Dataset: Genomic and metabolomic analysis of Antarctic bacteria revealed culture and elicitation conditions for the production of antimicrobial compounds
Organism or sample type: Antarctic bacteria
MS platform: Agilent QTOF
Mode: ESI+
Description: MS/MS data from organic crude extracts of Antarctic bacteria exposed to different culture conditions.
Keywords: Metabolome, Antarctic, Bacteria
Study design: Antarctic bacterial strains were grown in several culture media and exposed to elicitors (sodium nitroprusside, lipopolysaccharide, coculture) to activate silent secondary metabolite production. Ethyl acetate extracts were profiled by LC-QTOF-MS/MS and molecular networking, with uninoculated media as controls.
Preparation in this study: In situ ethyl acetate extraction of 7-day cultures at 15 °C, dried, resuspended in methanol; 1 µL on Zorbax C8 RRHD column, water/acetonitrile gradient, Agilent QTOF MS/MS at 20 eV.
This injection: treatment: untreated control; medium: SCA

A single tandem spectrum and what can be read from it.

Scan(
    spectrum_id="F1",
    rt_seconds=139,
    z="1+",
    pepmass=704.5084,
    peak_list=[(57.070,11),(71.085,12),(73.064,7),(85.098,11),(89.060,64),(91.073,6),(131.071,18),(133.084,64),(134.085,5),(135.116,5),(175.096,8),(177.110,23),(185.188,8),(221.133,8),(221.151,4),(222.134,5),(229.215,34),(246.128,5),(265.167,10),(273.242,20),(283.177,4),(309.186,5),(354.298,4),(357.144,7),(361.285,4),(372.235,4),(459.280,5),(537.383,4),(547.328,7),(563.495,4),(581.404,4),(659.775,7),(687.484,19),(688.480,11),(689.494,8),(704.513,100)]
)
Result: C34H74NO13+; most likely C34H70O13 as [M+NH4]+. No structure assigned.
Possible structures for C34H70O13 [M+NH4]+ (probability): 0.53 CCCCCCCCCCOCCOCCOCCOCCOCCOCCOCCOCCOCCOCCOCCOCCO; 0.47 other
Peak formulas, by exact mass: 704.513 = C34H74NO13+ (precursor); 688.480 = C33H70NO13+ loss of CH4; 687.484 = C34H71O13+ loss of NH3; 547.328 = C24H51O13+; 459.280 = C20H43O11+; 372.235 = C19H34NO6+; 361.285 = C27H37+; 354.298 = C21H40NO3+; 309.186 = C21H25O2+; 273.242 = C16H33O3+; 246.128 = C18H16N+; 229.215 = C14H29O2+; 222.134 = C9H20NO5+; 221.151 = C14H21O2+; 221.133 = C17H17+; 185.188 = C12H25O+; 177.110 = C8H17O4+; 175.096 = C8H15O4+; 135.116 = C10H15+; 133.084 = C6H13O3+; 131.071 = C6H11O3+; 89.060 = C4H9O2+; 73.064 = C4H9O+; 71.085 = C5H11+; 57.070 = C4H9+
